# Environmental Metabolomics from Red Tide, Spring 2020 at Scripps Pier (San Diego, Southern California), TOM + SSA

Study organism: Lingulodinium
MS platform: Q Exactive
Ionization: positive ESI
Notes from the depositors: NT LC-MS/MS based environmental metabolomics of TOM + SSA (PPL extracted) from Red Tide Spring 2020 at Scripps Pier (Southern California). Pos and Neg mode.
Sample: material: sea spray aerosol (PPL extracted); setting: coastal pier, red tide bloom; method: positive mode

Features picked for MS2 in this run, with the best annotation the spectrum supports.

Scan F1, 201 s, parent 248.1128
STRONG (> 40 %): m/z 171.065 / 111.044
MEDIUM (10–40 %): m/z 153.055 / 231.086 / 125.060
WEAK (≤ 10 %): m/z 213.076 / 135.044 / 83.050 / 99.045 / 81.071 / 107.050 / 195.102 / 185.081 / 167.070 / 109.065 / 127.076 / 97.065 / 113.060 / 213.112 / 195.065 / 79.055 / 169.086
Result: Ion C10H18NO6+, likely [M+NH4]+ of C10H14O6; structure open. Confidence 0.96.
Peaks: 231.086: C10H15O6+ loss of NH3; 213.076: C10H13O5+ loss of H2O + NH3; 185.081: C9H13O4+ loss of CH5NO2; 171.065: C8H11O4+ loss of C2H7NO2; 167.070: C9H11O3+ loss of CH7NO3; 153.055: C8H9O3+ loss of C2H9NO3; 135.044: C8H7O2+; 127.076: C7H11O2+; 125.060: C7H9O2+; 111.044: C6H7O2+; 109.065: C7H9O+; 107.050: C7H7O+; 99.045: C5H7O2+; 83.050: C5H7O+; 81.071: C6H9+

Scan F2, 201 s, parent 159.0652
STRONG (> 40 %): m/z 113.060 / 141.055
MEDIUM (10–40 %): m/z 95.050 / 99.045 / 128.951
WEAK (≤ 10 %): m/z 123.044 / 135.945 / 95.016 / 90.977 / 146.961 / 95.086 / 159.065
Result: Composition C7H11O4+; not identified further. May be an in-source fragment. Confidence 1.00.
Peaks: 159.065: precursor; 141.055: C7H9O3+ loss of H2O; 123.044: C7H7O2+ loss of 2 H2O; 113.060: C6H9O2+ loss of CH2O2; 99.045: C5H7O2+ loss of C2H4O2; 95.050: C6H7O+ loss of CH2O2 + H2O

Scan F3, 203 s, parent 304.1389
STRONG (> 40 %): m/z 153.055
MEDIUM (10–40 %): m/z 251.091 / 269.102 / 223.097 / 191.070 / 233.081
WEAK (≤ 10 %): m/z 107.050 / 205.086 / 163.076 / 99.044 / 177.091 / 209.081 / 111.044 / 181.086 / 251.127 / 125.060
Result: Ion C13H22NO7+, likely [M+NH4]+ of C13H18O7; structure open. Confidence 0.99.
Peaks: 269.102: C13H17O6+ loss of H2O + NH3; 251.091: C13H15O5+ loss of 2 H2O + NH3; 233.081: C13H13O4+ loss of H9NO3; 223.097: C12H15O4+ loss of CH7NO3; 209.081: C11H13O4+ loss of C2H9NO3; 205.086: C12H13O3+ loss of CH9NO4; 191.070: C11H11O3+; 177.091: C11H13O2+; 163.076: C10H11O2+; 153.055: C8H9O3+; 107.050: C7H7O+; 99.044: C5H7O2+

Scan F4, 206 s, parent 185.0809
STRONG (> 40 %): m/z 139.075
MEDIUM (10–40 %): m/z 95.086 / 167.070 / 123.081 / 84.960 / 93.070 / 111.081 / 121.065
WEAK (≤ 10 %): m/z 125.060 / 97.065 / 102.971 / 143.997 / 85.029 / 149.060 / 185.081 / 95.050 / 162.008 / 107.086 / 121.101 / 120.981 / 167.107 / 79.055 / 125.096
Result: Ion C9H13O4+, likely [M+H]+ of C9H12O4; structure open. Confidence 0.75.
Peaks: 185.081: precursor; 167.070: C9H11O3+ loss of H2O; 149.060: C9H9O2+ loss of 2 H2O; 139.075: C8H11O2+ loss of CH2O2; 125.060: C7H9O2+ loss of C2H4O2; 123.081: C8H11O+ loss of CH2O3; 121.065: C8H9O+ loss of CH2O2 + H2O; 111.081: C7H11O+ loss of C2H2O3; 97.065: C6H9O+ loss of C3H4O3; 95.086: C7H11+ loss of C2H2O4; 93.070: C7H9+ loss of C2H4O4; 85.029: C4H5O2+

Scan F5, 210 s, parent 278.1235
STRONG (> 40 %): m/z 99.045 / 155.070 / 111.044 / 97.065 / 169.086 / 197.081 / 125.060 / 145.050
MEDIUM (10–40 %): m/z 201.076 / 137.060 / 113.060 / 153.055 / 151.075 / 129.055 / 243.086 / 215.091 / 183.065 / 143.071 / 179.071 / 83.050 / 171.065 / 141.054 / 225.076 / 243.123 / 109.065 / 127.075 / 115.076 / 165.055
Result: Composition C11H20NO7+; not identified further. Confidence 0.99.
Peaks: 243.086: C11H15O6+ loss of H2O + NH3; 225.076: C11H13O5+ loss of 2 H2O + NH3; 215.091: C10H15O5+ loss of CH5NO2; 201.076: C9H13O5+ loss of C2H7NO2; 197.081: C10H13O4+ loss of CH7NO3; 183.065: C9H11O4+ loss of C2H9NO3; 179.071: C10H11O3+ loss of CH9NO4; 171.065: C8H11O4+; 169.086: C9H13O3+; 165.055: C9H9O3+; 155.070: C8H11O3+; 153.055: C8H9O3+; 151.075: C9H11O2+; 145.050: C6H9O4+; 143.071: C7H11O3+; 141.054: C7H9O3+; 137.060: C8H9O2+; 129.055: C6H9O3+; 127.075: C7H11O2+; 125.060: C7H9O2+; 115.076: C6H11O2+; 113.060: C6H9O2+; 111.044: C6H7O2+; 109.065: C7H9O+; 99.045: C5H7O2+; 97.065: C6H9O+; 83.050: C5H7O+

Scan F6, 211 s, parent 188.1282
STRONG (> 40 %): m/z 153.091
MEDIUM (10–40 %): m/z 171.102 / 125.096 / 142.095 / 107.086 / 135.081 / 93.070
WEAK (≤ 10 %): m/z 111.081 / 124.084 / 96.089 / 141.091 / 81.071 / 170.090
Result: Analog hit: gamma-Octanolactone | CCCCC1CCC(=O)O1 | [M+NH4]+ | delta +27.9949 | +CO. Ion C9H18NO3+, neutral C9H14O3. The scaffold is a hypothesis.
Peaks: 171.102: C9H15O3+ loss of NH3; 153.091: C9H13O2+ loss of H2O + NH3; 135.081: C9H11O+ loss of 2 H2O + NH3; 125.096: C8H13O+ loss of CH5NO2; 111.081: C7H11O+ loss of C2H7NO2; 107.086: C8H11+ loss of CH7NO3; 81.071: C6H9+

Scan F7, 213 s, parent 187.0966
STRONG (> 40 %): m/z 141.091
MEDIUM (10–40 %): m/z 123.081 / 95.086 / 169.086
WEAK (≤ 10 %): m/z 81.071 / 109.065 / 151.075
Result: Ion C9H15O4+, likely [M+H]+ of C9H14O4; structure open. Confidence 0.85.
Peaks: 169.086: C9H13O3+ loss of H2O; 151.075: C9H11O2+ loss of 2 H2O; 141.091: C8H13O2+ loss of CH2O2; 123.081: C8H11O+ loss of CH2O2 + H2O; 109.065: C7H9O+ loss of C2H6O3; 95.086: C7H11+ loss of C2H4O4; 81.071: C6H9+

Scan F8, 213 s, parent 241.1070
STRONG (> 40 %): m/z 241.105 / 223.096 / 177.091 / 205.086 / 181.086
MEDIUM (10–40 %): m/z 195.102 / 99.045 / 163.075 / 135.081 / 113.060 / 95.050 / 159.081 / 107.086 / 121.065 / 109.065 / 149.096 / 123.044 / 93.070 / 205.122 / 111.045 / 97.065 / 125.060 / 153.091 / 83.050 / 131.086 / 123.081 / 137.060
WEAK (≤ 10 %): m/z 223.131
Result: No annotation.

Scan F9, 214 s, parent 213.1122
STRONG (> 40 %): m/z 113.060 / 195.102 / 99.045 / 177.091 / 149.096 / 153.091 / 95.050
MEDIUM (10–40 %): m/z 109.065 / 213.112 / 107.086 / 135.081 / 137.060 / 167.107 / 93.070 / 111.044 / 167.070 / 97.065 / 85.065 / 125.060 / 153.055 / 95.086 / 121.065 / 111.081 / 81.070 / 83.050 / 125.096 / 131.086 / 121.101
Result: Ion C11H17O4+, likely [M+H]+ of C11H16O4; structure open. Confidence 0.71.
Peaks: 213.112: precursor; 195.102: C11H15O3+ loss of H2O; 177.091: C11H13O2+ loss of 2 H2O; 167.107: C10H15O2+ loss of CH2O2; 167.070: C9H11O3+ loss of C2H6O; 153.091: C9H13O2+ loss of C2H4O2; 153.055: C8H9O3+ loss of C3H8O; 149.096: C10H13O+ loss of CH2O2 + H2O; 137.060: C8H9O2+ loss of C3H8O2; 135.081: C9H11O+ loss of C2H6O3; 131.086: C10H11+ loss of CH6O4; 125.096: C8H13O+ loss of C3H4O3; 125.060: C7H9O2+ loss of C4H8O2; 121.101: C9H13+ loss of C2H4O4; 121.065: C8H9O+ loss of C3H8O3; 113.060: C6H9O2+; 111.081: C7H11O+; 111.044: C6H7O2+; 109.065: C7H9O+; 107.086: C8H11+; 99.045: C5H7O2+; 97.065: C6H9O+; 95.086: C7H11+; 95.050: C6H7O+; 93.070: C7H9+; 85.065: C5H9O+; 83.050: C5H7O+; 81.070: C6H9+

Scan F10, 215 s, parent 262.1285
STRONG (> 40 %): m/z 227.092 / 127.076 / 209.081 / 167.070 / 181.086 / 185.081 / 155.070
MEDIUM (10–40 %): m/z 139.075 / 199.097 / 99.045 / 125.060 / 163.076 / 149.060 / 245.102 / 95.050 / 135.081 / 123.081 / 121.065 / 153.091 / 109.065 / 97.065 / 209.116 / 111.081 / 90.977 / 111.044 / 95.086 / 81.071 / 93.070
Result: Ion C11H20NO6+, likely [M+NH4]+ of C11H16O6; structure open. Confidence 0.96.
Peaks: 245.102: C11H17O6+ loss of NH3; 227.092: C11H15O5+ loss of H2O + NH3; 209.081: C11H13O4+ loss of 2 H2O + NH3; 199.097: C10H15O4+ loss of CH5NO2; 185.081: C9H13O4+ loss of C2H7NO2; 181.086: C10H13O3+ loss of CH7NO3; 167.070: C9H11O3+ loss of C2H9NO3; 163.076: C10H11O2+ loss of CH9NO4; 155.070: C8H11O3+; 153.091: C9H13O2+; 149.060: C9H9O2+; 139.075: C8H11O2+; 135.081: C9H11O+; 127.076: C7H11O2+; 125.060: C7H9O2+; 123.081: C8H11O+; 121.065: C8H9O+; 111.081: C7H11O+; 111.044: C6H7O2+; 109.065: C7H9O+; 99.045: C5H7O2+; 97.065: C6H9O+; 95.086: C7H11+; 95.050: C6H7O+; 93.070: C7H9+; 81.071: C6H9+

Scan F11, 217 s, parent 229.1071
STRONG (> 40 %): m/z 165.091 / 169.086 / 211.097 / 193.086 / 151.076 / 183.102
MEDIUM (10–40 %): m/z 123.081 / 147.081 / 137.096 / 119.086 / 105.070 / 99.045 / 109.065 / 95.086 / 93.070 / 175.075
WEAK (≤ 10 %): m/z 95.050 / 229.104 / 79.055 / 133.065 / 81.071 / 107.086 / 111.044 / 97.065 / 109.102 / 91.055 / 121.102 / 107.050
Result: Ion C11H17O5+, likely [M+H]+ of C11H16O5; structure open. Confidence 0.90.
Peaks: 211.097: C11H15O4+ loss of H2O; 193.086: C11H13O3+ loss of 2 H2O; 183.102: C10H15O3+ loss of CH2O2; 175.075: C11H11O2+ loss of 3 H2O; 169.086: C9H13O3+ loss of C2H4O2; 165.091: C10H13O2+ loss of CH2O2 + H2O; 151.076: C9H11O2+ loss of C2H6O3; 147.081: C10H11O+ loss of CH6O4; 137.096: C9H13O+ loss of C2H4O4; 133.065: C9H9O+ loss of C2H8O4; 123.081: C8H11O+; 121.102: C9H13+; 119.086: C9H11+; 111.044: C6H7O2+; 109.102: C8H13+; 109.065: C7H9O+; 107.086: C8H11+; 107.050: C7H7O+; 105.070: C8H9+; 99.045: C5H7O2+; 97.065: C6H9O+; 95.086: C7H11+; 95.050: C6H7O+; 93.070: C7H9+; 91.055: C7H7+; 81.071: C6H9+; 79.055: C6H7+

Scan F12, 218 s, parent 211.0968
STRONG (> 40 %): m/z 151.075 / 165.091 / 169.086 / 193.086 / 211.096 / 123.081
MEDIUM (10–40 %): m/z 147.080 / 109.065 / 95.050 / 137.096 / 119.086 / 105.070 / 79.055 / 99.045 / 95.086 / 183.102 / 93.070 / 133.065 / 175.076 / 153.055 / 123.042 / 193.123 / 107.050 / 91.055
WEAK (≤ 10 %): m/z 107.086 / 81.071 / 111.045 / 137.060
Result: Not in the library, but it fragments like a known compound (CC(C(=O)O)=C1CCC2(C)CCC(=O)C(C)C2C1=O) offset by -54.0470 = -C4H6. Formula C11H14O4, [M+H]+. The link is tentative. May be an in-source fragment of F11.
Peaks: 211.096: precursor; 193.086: C11H13O3+ loss of H2O; 183.102: C10H15O3+ loss of CO; 175.076: C11H11O2+ loss of 2 H2O; 165.091: C10H13O2+ loss of CH2O2; 151.075: C9H11O2+ loss of C2H4O2; 147.080: C10H11O+ loss of CH2O2 + H2O; 137.096: C9H13O+ loss of C2H2O3; 137.060: C8H9O2+ loss of C3H6O2; 123.081: C8H11O+ loss of C3H4O3; 119.086: C9H11+ loss of C2H4O4; 109.065: C7H9O+; 107.086: C8H11+; 107.050: C7H7O+; 105.070: C8H9+; 95.086: C7H11+; 95.050: C6H7O+; 93.070: C7H9+; 91.055: C7H7+; 81.071: C6H9+; 79.055: C6H7+

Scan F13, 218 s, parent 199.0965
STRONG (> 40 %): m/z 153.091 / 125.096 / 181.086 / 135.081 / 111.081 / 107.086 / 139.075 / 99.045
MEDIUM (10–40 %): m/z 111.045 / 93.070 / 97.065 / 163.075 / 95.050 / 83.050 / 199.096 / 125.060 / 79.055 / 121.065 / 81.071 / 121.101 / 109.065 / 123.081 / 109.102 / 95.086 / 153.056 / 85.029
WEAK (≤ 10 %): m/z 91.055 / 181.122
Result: Composition C10H15O4+; not identified further. Confidence 1.00.
Peaks: 199.096: precursor; 181.086: C10H13O3+ loss of H2O; 163.075: C10H11O2+ loss of 2 H2O; 153.091: C9H13O2+ loss of CH2O2; 153.056: C8H9O3+ loss of C2H6O; 139.075: C8H11O2+ loss of C2H4O2; 135.081: C9H11O+ loss of CH2O2 + H2O; 125.096: C8H13O+ loss of C2H2O3; 125.060: C7H9O2+ loss of C3H6O2; 123.081: C8H11O+ loss of C2H4O3; 121.101: C9H13+ loss of CH2O4; 121.065: C8H9O+ loss of C2H6O3; 111.081: C7H11O+ loss of C3H4O3; 111.045: C6H7O2+ loss of C4H8O2; 109.102: C8H13+ loss of C2H2O4; 109.065: C7H9O+ loss of C3H6O3; 107.086: C8H11+ loss of C2H4O4; 99.045: C5H7O2+; 97.065: C6H9O+; 95.086: C7H11+; 95.050: C6H7O+; 93.070: C7H9+; 91.055: C7H7+; 85.029: C4H5O2+; 83.050: C5H7O+; 81.071: C6H9+; 79.055: C6H7+

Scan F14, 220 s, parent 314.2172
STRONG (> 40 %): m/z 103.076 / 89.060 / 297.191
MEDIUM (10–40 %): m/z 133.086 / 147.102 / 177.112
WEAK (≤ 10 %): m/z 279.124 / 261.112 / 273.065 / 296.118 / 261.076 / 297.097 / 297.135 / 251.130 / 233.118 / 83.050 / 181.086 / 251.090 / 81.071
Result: Ion C13H32NO7+, likely [M+NH4]+ of C13H28O7; structure open. Confidence 0.97.
Peaks: 297.191: C13H29O7+ loss of NH3; 147.102: C7H15O3+; 133.086: C6H13O3+; 103.076: C5H11O2+; 89.060: C4H9O2+
Structure candidates for C13H28O7 [M+NH4]+, most likely first: hexaethylene glycol monomethyl ether, COCCOCCOCCOCCOCCOCCO, p=46%; other, p=54%

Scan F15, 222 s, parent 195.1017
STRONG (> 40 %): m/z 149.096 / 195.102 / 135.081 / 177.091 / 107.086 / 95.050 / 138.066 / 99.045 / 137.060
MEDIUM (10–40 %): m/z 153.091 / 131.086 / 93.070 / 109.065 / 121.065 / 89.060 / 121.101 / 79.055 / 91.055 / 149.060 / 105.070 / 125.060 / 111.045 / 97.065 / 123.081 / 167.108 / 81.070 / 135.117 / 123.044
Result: Composition C11H15O3+; not identified further. Confidence 1.00.
Peaks: 195.102: precursor; 177.091: C11H13O2+ loss of H2O; 167.108: C10H15O2+ loss of CO; 153.091: C9H13O2+ loss of C2H2O; 149.096: C10H13O+ loss of CH2O2; 149.060: C9H9O2+ loss of C2H6O; 137.060: C8H9O2+ loss of C3H6O; 135.081: C9H11O+ loss of C2H4O2; 131.086: C10H11+ loss of CH2O2 + H2O; 125.060: C7H9O2+ loss of C4H6O; 123.081: C8H11O+ loss of C3H4O2; 123.044: C7H7O2+ loss of C4H8O; 121.101: C9H13+ loss of C2H2O3; 121.065: C8H9O+ loss of C3H6O2; 111.045: C6H7O2+ loss of C5H8O; 109.065: C7H9O+ loss of C4H6O2; 107.086: C8H11+ loss of C3H4O3; 105.070: C8H9+ loss of C3H6O3; 99.045: C5H7O2+ loss of C6H8O; 97.065: C6H9O+ loss of C5H6O2; 95.050: C6H7O+; 93.070: C7H9+; 91.055: C7H7+; 81.070: C6H9+; 79.055: C6H7+

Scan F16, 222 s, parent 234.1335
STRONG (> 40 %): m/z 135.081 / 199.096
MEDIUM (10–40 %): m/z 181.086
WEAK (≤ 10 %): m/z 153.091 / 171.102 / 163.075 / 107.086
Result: Ion C10H20NO5+, likely [M+NH4]+ of C10H16O5; structure open. Confidence 0.98.
Peaks: 199.096: C10H15O4+ loss of H2O + NH3; 181.086: C10H13O3+ loss of 2 H2O + NH3; 171.102: C9H15O3+ loss of CH5NO2; 163.075: C10H11O2+ loss of H9NO3; 153.091: C9H13O2+ loss of CH7NO3; 135.081: C9H11O+ loss of CH9NO4; 107.086: C8H11+

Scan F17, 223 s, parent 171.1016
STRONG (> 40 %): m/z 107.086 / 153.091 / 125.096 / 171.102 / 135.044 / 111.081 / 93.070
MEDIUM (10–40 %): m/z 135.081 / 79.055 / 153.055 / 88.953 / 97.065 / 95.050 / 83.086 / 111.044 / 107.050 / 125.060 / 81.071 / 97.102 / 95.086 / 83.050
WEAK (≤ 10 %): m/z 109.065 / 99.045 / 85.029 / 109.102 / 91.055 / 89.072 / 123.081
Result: Composition C9H15O3+; not identified further. Confidence 1.00.
Peaks: 171.102: precursor; 153.091: C9H13O2+ loss of H2O; 135.081: C9H11O+ loss of 2 H2O; 125.096: C8H13O+ loss of CH2O2; 125.060: C7H9O2+ loss of C2H6O; 123.081: C8H11O+ loss of CH4O2; 111.081: C7H11O+ loss of C2H4O2; 111.044: C6H7O2+ loss of C3H8O; 109.102: C8H13+ loss of CH2O3; 109.065: C7H9O+ loss of C2H6O2; 107.086: C8H11+ loss of CH2O2 + H2O; 107.050: C7H7O+ loss of C2H8O2; 99.045: C5H7O2+ loss of C4H8O; 97.102: C7H13+ loss of C2H2O3; 97.065: C6H9O+ loss of C3H6O2; 95.086: C7H11+ loss of C2H4O3; 95.050: C6H7O+ loss of C3H8O2; 93.070: C7H9+ loss of C2H6O3; 91.055: C7H7+ loss of C2H8O3; 85.029: C4H5O2+ loss of C5H10O; 83.086: C6H11+ loss of C3H4O3; 83.050: C5H7O+ loss of C4H8O2; 81.071: C6H9+ loss of C3H6O3; 79.055: C6H7+ loss of C3H8O3

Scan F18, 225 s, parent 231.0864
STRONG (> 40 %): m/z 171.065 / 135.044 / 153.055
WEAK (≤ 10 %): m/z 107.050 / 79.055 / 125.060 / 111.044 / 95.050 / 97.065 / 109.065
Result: Ion C10H15O6+, likely [M+H]+ of C10H14O6; structure open. Confidence 0.85.
Peaks: 171.065: C8H11O4+ loss of C2H4O2; 153.055: C8H9O3+ loss of C2H6O3; 135.044: C8H7O2+ loss of C2H8O4; 125.060: C7H9O2+; 111.044: C6H7O2+; 107.050: C7H7O+; 79.055: C6H7+

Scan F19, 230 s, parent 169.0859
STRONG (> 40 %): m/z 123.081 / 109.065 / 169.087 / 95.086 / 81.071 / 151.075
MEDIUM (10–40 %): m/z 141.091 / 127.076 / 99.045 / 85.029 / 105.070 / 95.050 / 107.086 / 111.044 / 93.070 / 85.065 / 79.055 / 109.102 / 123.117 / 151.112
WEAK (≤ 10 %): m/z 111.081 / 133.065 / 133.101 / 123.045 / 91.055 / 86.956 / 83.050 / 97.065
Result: Composition C9H13O3+; not identified further. Confidence 1.00.
Peaks: 169.087: precursor; 151.075: C9H11O2+ loss of H2O; 141.091: C8H13O2+ loss of CO; 133.065: C9H9O+ loss of 2 H2O; 127.076: C7H11O2+ loss of C2H2O; 123.081: C8H11O+ loss of CH2O2; 123.045: C7H7O2+ loss of C2H6O; 111.081: C7H11O+ loss of C2H2O2; 111.044: C6H7O2+ loss of C3H6O; 109.065: C7H9O+ loss of C2H4O2; 107.086: C8H11+ loss of CH2O3; 105.070: C8H9+ loss of CH2O2 + H2O; 99.045: C5H7O2+ loss of C4H6O; 97.065: C6H9O+ loss of C3H4O2; 95.086: C7H11+ loss of C2H2O3; 95.050: C6H7O+ loss of C3H6O2; 93.070: C7H9+ loss of C2H4O3; 91.055: C7H7+ loss of C2H6O3; 85.065: C5H9O+ loss of C4H4O2; 85.029: C4H5O2+ loss of C5H8O; 83.050: C5H7O+ loss of C4H6O2; 81.071: C6H9+ loss of C3H4O3; 79.055: C6H7+ loss of C3H6O3

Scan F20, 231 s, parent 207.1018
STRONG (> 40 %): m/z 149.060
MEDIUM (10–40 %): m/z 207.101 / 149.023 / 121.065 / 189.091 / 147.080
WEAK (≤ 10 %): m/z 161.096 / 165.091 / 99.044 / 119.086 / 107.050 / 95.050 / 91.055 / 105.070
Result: Composition C12H15O3+; not identified further. Confidence 0.99.
Peaks: 207.101: precursor; 189.091: C12H13O2+ loss of H2O; 165.091: C10H13O2+ loss of C2H2O; 161.096: C11H13O+ loss of CH2O2; 149.060: C9H9O2+ loss of C3H6O; 149.023: C8H5O3+ loss of C4H10; 147.080: C10H11O+ loss of C2H4O2; 121.065: C8H9O+ loss of C4H6O2; 119.086: C9H11+ loss of C3H4O3; 107.050: C7H7O+; 99.044: C5H7O2+

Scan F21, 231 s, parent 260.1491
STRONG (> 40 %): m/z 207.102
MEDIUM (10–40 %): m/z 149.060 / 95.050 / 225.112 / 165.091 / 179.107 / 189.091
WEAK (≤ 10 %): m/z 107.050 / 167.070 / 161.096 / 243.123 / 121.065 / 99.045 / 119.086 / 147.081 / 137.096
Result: Ion C12H22NO5+, likely [M+NH4]+ of C12H18O5; structure open. Confidence 0.91.
Peaks: 243.123: C12H19O5+ loss of NH3; 225.112: C12H17O4+ loss of H2O + NH3; 207.102: C12H15O3+ loss of 2 H2O + NH3; 189.091: C12H13O2+ loss of H9NO3; 179.107: C11H15O2+ loss of CH7NO3; 167.070: C9H11O3+ loss of C3H11NO2; 165.091: C10H13O2+ loss of C2H9NO3; 161.096: C11H13O+ loss of CH9NO4; 149.060: C9H9O2+; 121.065: C8H9O+; 107.050: C7H7O+; 95.050: C6H7O+

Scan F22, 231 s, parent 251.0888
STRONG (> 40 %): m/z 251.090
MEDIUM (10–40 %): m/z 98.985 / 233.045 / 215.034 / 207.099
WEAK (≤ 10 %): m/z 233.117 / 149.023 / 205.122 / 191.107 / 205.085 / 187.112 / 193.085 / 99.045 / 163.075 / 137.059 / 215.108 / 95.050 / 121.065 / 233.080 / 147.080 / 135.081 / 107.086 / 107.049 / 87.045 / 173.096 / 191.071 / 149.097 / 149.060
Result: Composition C11H16NaO5+; not identified further. Confidence 0.91.
Peaks: 251.090: precursor; 207.099: C10H16NaO3+ loss of CO2; 205.085: C10H14NaO3+ loss of CH2O2; 193.085: C9H14NaO3+ loss of C2H2O2; 191.071: C11H11O3+ loss of H5NaO2; 163.075: C10H11O2+ loss of CH5NaO3; 149.097: C10H13O+; 149.060: C9H9O2+; 149.023: C8H5O3+; 147.080: C10H11O+; 137.059: C8H9O2+; 135.081: C9H11O+; 121.065: C8H9O+; 107.086: C8H11+; 107.049: C7H7O+; 99.045: C5H7O2+; 95.050: C6H7O+; 87.045: C4H7O2+
